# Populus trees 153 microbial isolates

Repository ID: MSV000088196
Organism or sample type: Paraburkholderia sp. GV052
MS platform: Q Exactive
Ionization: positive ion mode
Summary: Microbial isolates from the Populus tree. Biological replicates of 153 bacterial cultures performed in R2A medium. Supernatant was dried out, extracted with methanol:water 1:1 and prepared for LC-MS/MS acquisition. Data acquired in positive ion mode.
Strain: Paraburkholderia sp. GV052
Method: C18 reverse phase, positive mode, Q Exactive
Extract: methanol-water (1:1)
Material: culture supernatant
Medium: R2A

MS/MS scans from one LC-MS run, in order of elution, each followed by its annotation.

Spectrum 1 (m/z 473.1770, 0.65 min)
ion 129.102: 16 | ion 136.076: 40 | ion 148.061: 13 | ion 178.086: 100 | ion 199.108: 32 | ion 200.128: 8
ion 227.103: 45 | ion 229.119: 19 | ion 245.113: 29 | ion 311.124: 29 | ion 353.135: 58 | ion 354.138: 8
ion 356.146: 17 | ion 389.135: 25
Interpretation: Ion C20H29N2O11+, likely [M+H]+ of C20H28N2O11; structure open. Class: Carboxylic acids and derivatives. Confidence 0.95.
Fragment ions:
  389.135 C19H21N2O7+ (CH8O4 lost)
  356.146 C17H24O8+•
  353.135 C16H21N2O7+ (C4H8O4 lost)
  311.124 C14H19N2O6+ (C6H10O5 lost)
  245.113 C10H17N2O5+
  229.119 C10H17N2O4+
  227.103 C10H15N2O4+
  200.128 C10H18NO3+
  199.108 C9H15N2O3+
  178.086 C10H12NO2+
  148.061 C5H10NO4+
  136.076 C8H10NO+

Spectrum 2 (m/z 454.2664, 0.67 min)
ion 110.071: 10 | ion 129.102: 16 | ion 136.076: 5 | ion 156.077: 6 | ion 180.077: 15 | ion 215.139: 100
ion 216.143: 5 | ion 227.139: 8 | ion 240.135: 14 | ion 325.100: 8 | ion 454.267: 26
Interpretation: Ion C21H36N5O6+, likely [M+H]+ of C21H35N5O6; structure open. Class: Polypeptides. Confidence 0.91.
Fragment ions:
  454.267 precursor
  240.135 C11H18N3O3+
  227.139 C11H19N2O3+
  215.139 C10H19N2O3+
  180.077 C8H10N3O2+
  156.077 C6H10N3O2+
  136.076 C8H10NO+
  110.071 C5H8N3+
Structure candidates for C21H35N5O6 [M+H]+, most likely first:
  CC(C)C(NC(=O)C1CCCN1C(=O)C(CCCCN)NC(=O)C1CCC(=O)N1)C(=O)O (in silico), p=0.22
  other, p=0.78

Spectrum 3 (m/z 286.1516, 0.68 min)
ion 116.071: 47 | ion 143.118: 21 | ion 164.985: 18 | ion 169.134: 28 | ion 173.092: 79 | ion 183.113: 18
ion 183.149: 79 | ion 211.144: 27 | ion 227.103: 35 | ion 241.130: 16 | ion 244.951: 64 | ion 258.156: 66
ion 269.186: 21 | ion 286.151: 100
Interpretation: Composition C11H20N5O4+; not identified further. Possibly formed in the source. Confidence 0.92.
Fragment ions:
  286.151 precursor
  258.156 C10H20N5O3+ (CO lost)
  241.130 C10H17N4O3+ (CH3NO lost)
  227.103 C10H15N2O4+ (CH5N3 lost)
  183.149 C10H19N2O+ (CHN3O3 lost)
  183.113 C9H15N2O2+ (C2H5N3O2 lost)
  173.092 C7H13N2O3+ (C4H7N3O lost)
  169.134 C9H17N2O+ (C2H3N3O3 lost)
  143.118 C7H15N2O+ (C4H5N3O3 lost)
  116.071 C5H10NO2+ (C6H10N4O2 lost)

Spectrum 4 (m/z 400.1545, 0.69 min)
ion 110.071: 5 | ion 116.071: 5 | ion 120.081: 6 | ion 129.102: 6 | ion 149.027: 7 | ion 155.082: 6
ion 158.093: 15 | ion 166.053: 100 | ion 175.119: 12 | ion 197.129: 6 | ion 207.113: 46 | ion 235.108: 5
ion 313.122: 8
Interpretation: Ion C17H26N3O6S+, likely [M+H]+ of C17H25N3O6S; structure open. Class: Polypeptides. Confidence 0.99.
Fragment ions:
  313.122 C14H21N2O4S+ (C3H5NO2 lost)
  235.108 C12H15N2O3+ (C5H11NO3S lost)
  207.113 C11H15N2O2+ (C6H11NO4S lost)
  197.129 C10H17N2O2+
  166.053 C5H12NO3S+
  158.093 C6H12N3O2+
  155.082 C7H11N2O2+
  149.027 C5H9O3S+
  116.071 C5H10NO2+
  110.071 C5H8N3+
Structure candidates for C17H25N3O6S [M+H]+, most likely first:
  CS(=O)CCC(NC(=O)C(Cc1ccccc1)NC(=O)C(N)CO)C(=O)O (in silico), p=0.16
  other, p=0.84

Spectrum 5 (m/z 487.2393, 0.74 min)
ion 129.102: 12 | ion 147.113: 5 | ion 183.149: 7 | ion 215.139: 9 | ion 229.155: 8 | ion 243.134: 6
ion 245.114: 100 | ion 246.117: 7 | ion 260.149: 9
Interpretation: Composition C21H35N4O9+; not identified further. Confidence 0.99.
Fragment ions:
  260.149 C12H22NO5+
  245.114 C10H17N2O5+
  243.134 C11H19N2O4+
  229.155 C11H21N2O3+
  215.139 C10H19N2O3+
  183.149 C10H19N2O+
  147.113 C6H15N2O2+

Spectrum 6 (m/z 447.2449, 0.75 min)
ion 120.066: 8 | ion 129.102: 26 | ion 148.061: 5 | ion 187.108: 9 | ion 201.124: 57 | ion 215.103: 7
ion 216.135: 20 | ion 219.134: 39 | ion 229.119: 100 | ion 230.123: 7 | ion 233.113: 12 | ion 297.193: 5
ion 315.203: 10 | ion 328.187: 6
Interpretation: Ion C19H35N4O8+, likely [M+H]+ of C19H34N4O8; structure open. Confidence 0.99.
Fragment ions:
  328.187 C15H26N3O5+ (C4H9NO3 lost)
  315.203 C14H27N4O4+ (C5H8O4 lost)
  297.193 C14H25N4O3+ (C5H10O5 lost)
  233.113 C9H17N2O5+
  229.119 C10H17N2O4+
  219.134 C9H19N2O4+
  216.135 C9H18N3O3+
  215.103 C9H15N2O4+
  201.124 C9H17N2O3+
  187.108 C8H15N2O3+
  148.061 C5H10NO4+

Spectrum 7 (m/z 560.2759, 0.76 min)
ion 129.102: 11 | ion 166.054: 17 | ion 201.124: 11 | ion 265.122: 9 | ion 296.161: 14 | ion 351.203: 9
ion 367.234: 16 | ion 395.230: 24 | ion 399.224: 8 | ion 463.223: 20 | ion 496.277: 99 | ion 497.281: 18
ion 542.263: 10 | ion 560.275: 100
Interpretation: Ion C24H42N5O8S+, likely [M+H]+ of C24H41N5O8S; structure open. Class: Polypeptides. Confidence 0.99.
Fragment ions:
  560.275 precursor
  542.263 C24H40N5O7S+ (H2O lost)
  496.277 C23H38N5O7+ (CH4OS lost)
  463.223 C19H35N4O7S+ (C5H7NO lost)
  399.224 C18H31N4O6+ (C6H11NO2S lost)
  395.230 C19H31N4O5+ (C5H11NO3S lost)
  296.161 C14H22N3O4+
  201.124 C9H17N2O3+
  166.054 C5H12NO3S+
Structure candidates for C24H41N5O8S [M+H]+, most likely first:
  CC(C)C(NC(=O)C(NC(=O)C1CCCN1C(=O)C1CCCN1)C(C)O)C(=O)NC(CCS(C)=O)C(=O)O (in silico), p=0.15
  other, p=0.85

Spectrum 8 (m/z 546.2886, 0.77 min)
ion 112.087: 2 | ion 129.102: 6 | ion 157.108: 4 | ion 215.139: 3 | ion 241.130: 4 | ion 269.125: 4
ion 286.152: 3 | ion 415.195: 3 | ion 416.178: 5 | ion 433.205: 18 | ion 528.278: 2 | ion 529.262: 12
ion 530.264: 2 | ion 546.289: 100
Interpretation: Ion C22H40N7O9+, likely [M+H]+ of C22H39N7O9; structure open. Class: Polypeptides. Confidence 0.95.
Fragment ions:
  546.289 precursor
  529.262 C22H37N6O9+ (NH3 lost)
  528.278 C22H38N7O8+ (H2O lost)
  433.205 C16H29N6O8+ (C6H11NO lost)
  416.178 C16H26N5O8+ (C6H14N2O lost)
  286.152 C11H20N5O4+
  269.125 C11H17N4O4+
  241.130 C10H17N4O3+
  215.139 C10H19N2O3+
  157.108 C6H13N4O+
  112.087 C5H10N3+

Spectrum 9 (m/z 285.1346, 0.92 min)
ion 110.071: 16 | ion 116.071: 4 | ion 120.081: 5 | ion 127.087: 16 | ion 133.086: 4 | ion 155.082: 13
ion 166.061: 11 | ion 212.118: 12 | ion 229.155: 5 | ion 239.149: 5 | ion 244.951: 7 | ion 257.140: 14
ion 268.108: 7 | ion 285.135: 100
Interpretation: Ion C15H17N4O2+, likely [M+H]+ of C15H16N4O2; structure open. Confidence 0.75.
Fragment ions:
  285.135 precursor
  268.108 C15H14N3O2+ (NH3 lost)
  257.140 C14H17N4O+ (CO lost)
  212.118 C13H14N3+ (C2H3NO2 lost)
  166.061 C7H8N3O2+ (C8H9N lost)
  155.082 C7H11N2O2+ (C8H6N2 lost)
  127.087 C6H11N2O+ (C9H6N2O lost)
  116.071 C5H10NO2+ (C10H7N3 lost)
  110.071 C5H8N3+ (C10H9NO2 lost)
Structure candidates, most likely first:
  CYCLO(-HIS-PHE), O=C1NC(Cc2cnc[nH]2)C(=O)NC1Cc1ccccc1 as [M+H]+, p=0.15
  Phe-his, NC(Cc1ccccc1)C(=O)NC(Cc1cnc[nH]1)C(=O)O as [M+H-H2O]+, p=0.11
  other, p=0.74

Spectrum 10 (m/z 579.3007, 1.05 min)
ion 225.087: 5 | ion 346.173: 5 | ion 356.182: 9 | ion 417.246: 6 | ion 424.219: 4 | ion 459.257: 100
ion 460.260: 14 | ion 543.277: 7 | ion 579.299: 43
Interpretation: Not annotated.

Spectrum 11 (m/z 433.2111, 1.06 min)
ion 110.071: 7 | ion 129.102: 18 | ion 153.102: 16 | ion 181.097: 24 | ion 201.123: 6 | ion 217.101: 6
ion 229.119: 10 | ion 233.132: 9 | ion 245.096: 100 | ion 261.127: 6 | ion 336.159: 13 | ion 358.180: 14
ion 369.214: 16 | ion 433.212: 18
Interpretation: Ion C18H33N4O6S+, likely [M+H]+ of C18H32N4O6S; structure open. Class: Polypeptides. Confidence 0.96.
Fragment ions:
  433.212 precursor
  369.214 C17H29N4O5+ (CH4OS lost)
  358.180 C16H28N3O4S+ (C2H5NO2 lost)
  336.159 C13H26N3O5S+ (C5H7NO lost)
  261.127 C11H21N2O3S+ (C7H12N2O3 lost)
  245.096 C10H17N2O3S+ (C8H16N2O3 lost)
  229.119 C10H17N2O4+
  201.123 C9H17N2O3+
  181.097 C9H13N2O2+
  153.102 C8H13N2O+
  110.071 C5H8N3+

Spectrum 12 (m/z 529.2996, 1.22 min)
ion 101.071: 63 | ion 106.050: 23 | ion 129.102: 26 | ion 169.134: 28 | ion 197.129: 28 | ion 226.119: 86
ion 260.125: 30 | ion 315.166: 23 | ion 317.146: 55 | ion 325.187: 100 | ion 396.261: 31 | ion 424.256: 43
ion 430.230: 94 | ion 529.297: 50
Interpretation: Ion C23H41N6O8+, likely [M+H]+ of C23H40N6O8; structure open. Confidence 0.91.
Fragment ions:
  529.297 precursor
  430.230 C18H32N5O7+ (C5H9NO lost)
  424.256 C20H34N5O5+ (C3H7NO3 lost)
  317.146 C12H21N4O6+
  315.166 C13H23N4O5+
  260.125 C10H18N3O5+
  226.119 C10H16N3O3+
  197.129 C10H17N2O2+
  169.134 C9H17N2O+
  106.050 C3H8NO3+
  101.071 C4H9N2O+

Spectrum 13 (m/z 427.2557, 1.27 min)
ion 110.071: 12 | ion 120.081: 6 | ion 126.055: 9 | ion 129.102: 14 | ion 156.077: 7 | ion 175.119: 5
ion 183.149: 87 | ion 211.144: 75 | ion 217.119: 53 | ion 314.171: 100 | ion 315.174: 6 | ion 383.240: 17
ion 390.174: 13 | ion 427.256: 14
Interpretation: Ion C20H35N4O6+, likely [M+H]+ of C20H34N4O6; structure open. Class: Polypeptides. Confidence 0.99.
Fragment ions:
  427.256 precursor
  314.171 C14H24N3O5+ (C6H11NO lost)
  217.119 C9H17N2O4+
  211.144 C11H19N2O2+
  183.149 C10H19N2O+
  175.119 C6H15N4O2+
  156.077 C6H10N3O2+
  126.055 C6H8NO2+
  110.071 C5H8N3+

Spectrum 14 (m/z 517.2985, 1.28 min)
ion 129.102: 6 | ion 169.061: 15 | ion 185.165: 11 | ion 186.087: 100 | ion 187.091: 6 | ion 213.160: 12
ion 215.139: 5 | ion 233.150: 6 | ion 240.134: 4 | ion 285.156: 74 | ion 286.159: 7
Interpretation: Ion C22H41N6O8+, likely [M+H]+ of C22H40N6O8; structure open. Class: Carboxylic acids and derivatives. Confidence 0.91.
Fragment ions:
  285.156 C12H21N4O4+
  240.134 C11H18N3O3+
  233.150 C10H21N2O4+
  215.139 C10H19N2O3+
  213.160 C11H21N2O2+
  186.087 C7H12N3O3+
  185.165 C10H21N2O+
  169.061 C7H9N2O3+

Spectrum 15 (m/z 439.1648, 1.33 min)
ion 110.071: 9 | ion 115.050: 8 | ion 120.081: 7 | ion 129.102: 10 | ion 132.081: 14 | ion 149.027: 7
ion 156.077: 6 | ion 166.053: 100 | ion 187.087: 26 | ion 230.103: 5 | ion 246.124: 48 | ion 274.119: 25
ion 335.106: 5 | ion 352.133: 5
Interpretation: Ion C19H27N4O6S+, likely [M+H]+ of C19H26N4O6S; structure open. Confidence 0.91.
Fragment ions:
  352.133 C16H22N3O4S+ (C3H5NO2 lost)
  335.106 C16H19N2O4S+ (C3H8N2O2 lost)
  274.119 C14H16N3O3+ (C5H11NO3S lost)
  246.124 C13H16N3O2+ (C6H11NO4S lost)
  230.103 C10H16NO5+
  187.087 C11H11N2O+
  166.053 C5H12NO3S+
  156.077 C6H10N3O2+
  149.027 C5H9O3S+
  132.081 C9H10N+
  115.050 C4H7N2O2+
  110.071 C5H8N3+
Structure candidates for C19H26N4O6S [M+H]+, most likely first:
  CS(=O)CCC(NC(=O)C(Cc1c[nH]c2ccccc12)NC(=O)C(N)CO)C(=O)O (in silico), p=0.17
  other, p=0.83

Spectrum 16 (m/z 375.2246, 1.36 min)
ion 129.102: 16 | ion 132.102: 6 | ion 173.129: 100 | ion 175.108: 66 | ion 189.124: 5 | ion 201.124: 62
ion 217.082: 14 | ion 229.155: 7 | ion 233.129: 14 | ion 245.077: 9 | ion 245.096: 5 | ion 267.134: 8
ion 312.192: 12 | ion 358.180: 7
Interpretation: Ion C16H31N4O6+, likely [M+H]+ of C16H30N4O6; structure open. Confidence 0.94.
Fragment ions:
  312.192 C15H26N3O4+ (CH5NO2 lost)
  267.134 C13H19N2O4+ (C3H12N2O2 lost)
  245.077 C9H13N2O6+ (C7H18N2 lost)
  233.129 C13H17N2O2+ (C3H14N2O4 lost)
  229.155 C11H21N2O3+ (C5H10N2O3 lost)
  217.082 C8H13N2O5+ (C8H18N2O lost)
  201.124 C9H17N2O3+ (C7H14N2O3 lost)
  189.124 C8H17N2O3+ (C8H14N2O3 lost)
  175.108 C7H15N2O3+
  173.129 C8H17N2O2+
  132.102 C6H14NO2+

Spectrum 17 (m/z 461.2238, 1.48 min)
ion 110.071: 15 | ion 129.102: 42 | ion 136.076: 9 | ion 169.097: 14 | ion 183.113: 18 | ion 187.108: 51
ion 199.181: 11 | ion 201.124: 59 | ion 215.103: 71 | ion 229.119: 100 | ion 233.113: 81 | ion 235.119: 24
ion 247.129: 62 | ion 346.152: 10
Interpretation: Ion C19H33N4O9+, likely [M+H]+ of C19H32N4O9; structure open. Confidence 0.98.
Fragment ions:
  346.152 C18H22N2O5+•
  247.129 C10H19N2O5+
  233.113 C9H17N2O5+
  229.119 C10H17N2O4+
  215.103 C9H15N2O4+
  201.124 C9H17N2O3+
  199.181 C11H23N2O+
  187.108 C8H15N2O3+
  183.113 C9H15N2O2+
  169.097 C8H13N2O2+
  136.076 C8H10NO+
  110.071 C5H8N3+

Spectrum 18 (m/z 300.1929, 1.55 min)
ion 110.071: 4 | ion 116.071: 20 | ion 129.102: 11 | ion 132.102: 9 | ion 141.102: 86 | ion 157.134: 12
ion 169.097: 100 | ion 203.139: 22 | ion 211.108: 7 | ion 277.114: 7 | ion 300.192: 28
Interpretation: Ion C14H26N3O4+, likely [M+H]+ of C14H25N3O4; structure open. Confidence 0.99.
Fragment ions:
  300.192 precursor
  211.108 C10H15N2O3+ (C4H11NO lost)
  203.139 C9H19N2O3+ (C5H7NO lost)
  169.097 C8H13N2O2+ (C6H13NO2 lost)
  157.134 C8H17N2O+ (C6H9NO3 lost)
  141.102 C7H13N2O+ (C7H13NO3 lost)
  132.102 C6H14NO2+ (C8H12N2O2 lost)
  116.071 C5H10NO2+ (C9H16N2O2 lost)
  110.071 C5H8N3+ (C9H18O4 lost)

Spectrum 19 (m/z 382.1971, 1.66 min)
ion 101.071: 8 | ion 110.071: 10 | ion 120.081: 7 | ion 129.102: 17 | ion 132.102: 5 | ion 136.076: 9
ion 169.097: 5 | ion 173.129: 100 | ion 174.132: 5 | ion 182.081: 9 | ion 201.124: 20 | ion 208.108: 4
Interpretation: Ion C18H28N3O6+, likely [M+H]+ of C18H27N3O6; structure open. Confidence 0.95.
Fragment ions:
  208.108 C10H14N3O2+ (C8H14O4 lost)
  201.124 C9H17N2O3+ (C9H11NO3 lost)
  182.081 C9H12NO3+
  173.129 C8H17N2O2+
  169.097 C8H13N2O2+
  136.076 C8H10NO+
  132.102 C6H14NO2+
  110.071 C5H8N3+
  101.071 C4H9N2O+
Structure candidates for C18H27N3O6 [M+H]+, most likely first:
  Thr-Val-Tyr, CC(C)C(NC(=O)C(N)C(C)O)C(=O)NC(Cc1ccc(O)cc1)C(=O)O, p=0.50
  other, p=0.50

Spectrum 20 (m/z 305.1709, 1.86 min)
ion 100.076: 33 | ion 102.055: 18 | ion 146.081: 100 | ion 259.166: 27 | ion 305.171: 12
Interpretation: Ion C13H25N2O6+, likely [M+H]+ of C13H24N2O6; structure open. Class: Carboxylic acids and derivatives. Confidence 1.00.
Fragment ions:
  305.171 precursor
  259.166 C12H23N2O4+ (CH2O2 lost)
  146.081 C6H12NO3+ (C7H13NO3 lost)
  102.055 C4H8NO2+
  100.076 C5H10NO+

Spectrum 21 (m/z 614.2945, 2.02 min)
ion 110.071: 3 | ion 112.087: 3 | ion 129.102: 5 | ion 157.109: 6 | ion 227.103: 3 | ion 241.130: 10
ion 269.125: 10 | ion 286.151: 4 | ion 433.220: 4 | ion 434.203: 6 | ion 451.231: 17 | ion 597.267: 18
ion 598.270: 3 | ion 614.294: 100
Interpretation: Ion C29H40N7O8+, likely [M+H]+ of C29H39N7O8; structure open. Class: Polypeptides. Confidence 0.99.
Fragment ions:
  614.294 precursor
  597.267 C29H37N6O8+ (NH3 lost)
  451.231 C20H31N6O6+ (C9H9NO2 lost)
  434.203 C20H28N5O6+ (C9H12N2O2 lost)
  433.220 C20H29N6O5+ (C9H11NO3 lost)
  286.151 C11H20N5O4+
  269.125 C11H17N4O4+
  241.130 C10H17N4O3+
  157.109 C6H13N4O+
  112.087 C5H10N3+
  110.071 C5H8N3+
Structure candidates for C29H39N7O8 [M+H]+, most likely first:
  N=C(N)NCCCC(N)C(=O)NC(CCC(=O)O)C(=O)NC(Cc1ccccc1)C(=O)NC(Cc1ccc(O)cc1)C(=O)O (in silico), p=0.16
  other, p=0.84

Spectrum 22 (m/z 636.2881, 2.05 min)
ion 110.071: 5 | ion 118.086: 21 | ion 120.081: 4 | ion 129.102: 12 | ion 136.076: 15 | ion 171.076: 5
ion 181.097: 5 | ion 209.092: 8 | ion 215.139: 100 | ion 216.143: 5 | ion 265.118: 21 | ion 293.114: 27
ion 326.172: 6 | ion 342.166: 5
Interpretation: Ion C29H42N5O11+, likely [M+H]+ of C29H41N5O11; structure open. Class: Polypeptides. Confidence 0.99.
Fragment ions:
  342.166 C15H24N3O6+
  326.172 C15H24N3O5+
  293.114 C14H17N2O5+
  265.118 C13H17N2O4+
  215.139 C10H19N2O3+
  209.092 C10H13N2O3+
  181.097 C9H13N2O2+
  171.076 C7H11N2O3+
  136.076 C8H10NO+
  118.086 C5H12NO2+
  110.071 C5H8N3+
Structure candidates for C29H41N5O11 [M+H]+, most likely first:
  CC(C)C(NC(=O)C1CCCN1C(=O)C(CCC(=O)O)NC(=O)C(CCC(=O)O)NC(=O)C(N)Cc1ccc(O)cc1)C(=O)O (in silico), p=0.16
  other, p=0.84

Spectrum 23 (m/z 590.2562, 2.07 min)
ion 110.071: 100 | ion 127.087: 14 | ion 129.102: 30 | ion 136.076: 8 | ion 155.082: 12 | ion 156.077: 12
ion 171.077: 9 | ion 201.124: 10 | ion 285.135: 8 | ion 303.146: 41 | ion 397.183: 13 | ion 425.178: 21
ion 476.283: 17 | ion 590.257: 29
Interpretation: Ion C26H36N7O9+, likely [M+H]+ of C26H35N7O9; structure open. Class: Polypeptides. Confidence 0.94.
Fragment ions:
  590.257 precursor
  425.178 C17H25N6O7+ (C9H11NO2 lost)
  397.183 C16H25N6O6+ (C10H11NO3 lost)
  303.146 C15H19N4O3+
  201.124 C9H17N2O3+
  171.077 C7H11N2O3+
  156.077 C6H10N3O2+
  155.082 C7H11N2O2+
  136.076 C8H10NO+
  127.087 C6H11N2O+
  110.071 C5H8N3+
Structure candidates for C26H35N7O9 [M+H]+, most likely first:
  CC(NC(=O)C(CO)NC(=O)C(N)CCC(=O)O)C(=O)NC(Cc1cnc[nH]1)C(=O)NC(Cc1ccccc1)C(=O)O (in silico), p=0.21
  other, p=0.79

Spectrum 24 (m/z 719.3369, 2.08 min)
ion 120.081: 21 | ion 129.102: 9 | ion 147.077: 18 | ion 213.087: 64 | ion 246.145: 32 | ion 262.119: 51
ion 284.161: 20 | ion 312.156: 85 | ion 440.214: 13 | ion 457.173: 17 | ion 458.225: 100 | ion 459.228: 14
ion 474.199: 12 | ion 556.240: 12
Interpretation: Ion C32H47N8O11+, likely [M+H]+ of C32H46N8O11; structure open. Class: Polypeptides. Confidence 0.91.
Fragment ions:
  556.240 C27H34N5O8+ (C5H13N3O3 lost)
  458.225 C19H32N5O8+
  457.173 C22H25N4O7+
  284.161 C13H22N3O4+
  262.119 C13H16N3O3+
  246.145 C10H20N3O4+
  213.087 C9H13N2O4+
  147.077 C5H11N2O3+
Structure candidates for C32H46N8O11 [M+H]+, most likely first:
  CC(C)C(NC(=O)C(CC(=O)O)NC(=O)C1CCCN1C(=O)C(CC(N)=O)NC(=O)C(N)Cc1ccccc1)C(=O)NC(CCC(N)=O)C(=O)O (in silico), p=0.16
  other, p=0.84

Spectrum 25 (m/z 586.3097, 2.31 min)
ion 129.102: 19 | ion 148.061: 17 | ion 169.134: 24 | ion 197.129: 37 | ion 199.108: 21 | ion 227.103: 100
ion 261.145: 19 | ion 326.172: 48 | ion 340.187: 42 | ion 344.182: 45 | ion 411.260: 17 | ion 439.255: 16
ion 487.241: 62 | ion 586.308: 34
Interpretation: Ion C26H44N5O10+, likely [M+H]+ of C26H43N5O10; structure open. Class: Polypeptides. Confidence 0.97.
Fragment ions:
  586.308 precursor
  487.241 C21H35N4O9+ (C5H9NO lost)
  344.182 C15H26N3O6+
  340.187 C16H26N3O5+
  326.172 C15H24N3O5+
  261.145 C11H21N2O5+
  227.103 C10H15N2O4+
  199.108 C9H15N2O3+
  197.129 C10H17N2O2+
  169.134 C9H17N2O+
  148.061 C5H10NO4+

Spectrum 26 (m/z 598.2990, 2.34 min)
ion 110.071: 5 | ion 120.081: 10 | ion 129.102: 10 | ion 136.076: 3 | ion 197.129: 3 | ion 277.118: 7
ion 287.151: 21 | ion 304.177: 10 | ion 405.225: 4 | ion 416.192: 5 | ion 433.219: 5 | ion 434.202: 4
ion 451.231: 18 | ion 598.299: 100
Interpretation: Ion C29H40N7O7+, likely [M+H]+ of C29H39N7O7; structure open. Class: Polypeptides. Confidence 0.98.
Fragment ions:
  598.299 precursor
  451.231 C20H31N6O6+ (C9H9NO lost)
  433.219 C20H29N6O5+ (C9H11NO2 lost)
  416.192 C20H26N5O5+ (C9H14N2O2 lost)
  405.225 C19H29N6O4+ (C10H11NO3 lost)
  304.177 C15H22N5O2+
  287.151 C15H19N4O2+
  277.118 C14H17N2O4+
  197.129 C10H17N2O2+
  136.076 C8H10NO+
  110.071 C5H8N3+
Structure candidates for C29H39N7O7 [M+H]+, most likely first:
  N=C(N)NCCCC(NC(=O)C(N)Cc1ccccc1)C(=O)NC(CCC(=O)O)C(=O)NC(Cc1ccccc1)C(=O)O (in silico), p=0.17
  other, p=0.83

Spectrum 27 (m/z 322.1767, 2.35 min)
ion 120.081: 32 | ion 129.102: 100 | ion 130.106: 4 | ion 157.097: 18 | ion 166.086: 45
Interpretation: Ion C16H24N3O4+, likely [M+H]+ of C16H23N3O4; structure open. Confidence 0.99.
Fragment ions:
  166.086 C9H12NO2+ (C7H12N2O2 lost)
  157.097 C7H13N2O2+ (C9H11NO2 lost)

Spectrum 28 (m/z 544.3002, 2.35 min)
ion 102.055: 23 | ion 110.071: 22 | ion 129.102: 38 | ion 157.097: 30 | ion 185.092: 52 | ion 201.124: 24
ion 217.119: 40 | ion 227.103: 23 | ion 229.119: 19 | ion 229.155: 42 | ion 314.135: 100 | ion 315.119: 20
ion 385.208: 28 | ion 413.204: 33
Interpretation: Ion C24H42N5O9+, likely [M+H]+ of C24H41N5O9; structure open. Confidence 0.96.
Fragment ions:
  413.204 C18H29N4O7+ (C6H13NO2 lost)
  385.208 C17H29N4O6+ (C7H13NO3 lost)
  315.119 C13H19N2O7+
  314.135 C13H20N3O6+
  229.155 C11H21N2O3+
  229.119 C10H17N2O4+
  227.103 C10H15N2O4+
  217.119 C9H17N2O4+
  201.124 C9H17N2O3+
  185.092 C8H13N2O3+
  157.097 C7H13N2O2+
  110.071 C5H8N3+
  102.055 C4H8NO2+
Structure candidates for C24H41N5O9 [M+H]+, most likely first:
  CC(C)CC(NC(=O)C(NC(=O)C(CCC(=O)O)NC(=O)C1CCCN1C(=O)C(N)CO)C(C)C)C(=O)O (in silico), p=0.10
  CCC(C)C(NC(=O)C(NC(=O)C(CCC(=O)O)NC(=O)C1CCCN1C(=O)C(N)CO)C(C)C)C(=O)O (in silico), p=0.05
  other, p=0.85

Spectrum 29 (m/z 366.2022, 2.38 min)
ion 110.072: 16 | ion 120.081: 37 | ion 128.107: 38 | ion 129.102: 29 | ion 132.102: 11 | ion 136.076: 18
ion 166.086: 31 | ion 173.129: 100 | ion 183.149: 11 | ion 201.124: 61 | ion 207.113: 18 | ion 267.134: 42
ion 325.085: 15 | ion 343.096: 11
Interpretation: Ion C18H28N3O5+, likely [M+H]+ of C18H27N3O5; structure open. Class: Polypeptides. Confidence 0.96.
Fragment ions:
  267.134 C13H19N2O4+ (C5H9NO lost)
  207.113 C11H15N2O2+ (C7H13NO3 lost)
  201.124 C9H17N2O3+ (C9H11NO2 lost)
  183.149 C10H19N2O+ (C8H9NO4 lost)
  173.129 C8H17N2O2+ (C10H11NO3 lost)
  166.086 C9H12NO2+
  136.076 C8H10NO+
  132.102 C6H14NO2+
  128.107 C7H14NO+
  110.072 C5H8N3+
Structure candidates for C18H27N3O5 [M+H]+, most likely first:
  Val-Thr-Phe, CC(C)C(N)C(=O)NC(C(=O)NC(Cc1ccccc1)C(=O)O)C(C)O, p=0.44
  other, p=0.56

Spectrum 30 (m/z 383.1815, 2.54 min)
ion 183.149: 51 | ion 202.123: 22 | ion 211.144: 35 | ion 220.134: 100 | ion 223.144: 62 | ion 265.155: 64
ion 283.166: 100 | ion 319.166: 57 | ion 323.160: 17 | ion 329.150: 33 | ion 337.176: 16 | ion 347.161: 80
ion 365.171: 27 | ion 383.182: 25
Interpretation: Ion C18H27N2O7+, likely [M+H]+ of C18H26N2O7; structure open. Confidence 0.94.
Fragment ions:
  383.182 precursor
  365.171 C18H25N2O6+ (H2O lost)
  347.161 C18H23N2O5+ (2 H2O lost)
  337.176 C17H25N2O5+ (CH2O2 lost)
  329.150 C18H21N2O4+ (3 H2O lost)
  323.160 C16H23N2O5+ (C2H4O2 lost)
  319.166 C17H23N2O4+ (CH2O2 + H2O lost)
  283.166 C14H23N2O4+ (C4H4O3 lost)
  265.155 C14H21N2O3+ (C4H6O4 lost)
  223.144 C12H19N2O2+ (C6H8O5 lost)
  220.134 C13H18NO2+ (C5H9NO5 lost)
  211.144 C11H19N2O2+ (C7H8O5 lost)
  202.123 C13H16NO+ (C5H11NO6 lost)
  183.149 C10H19N2O+
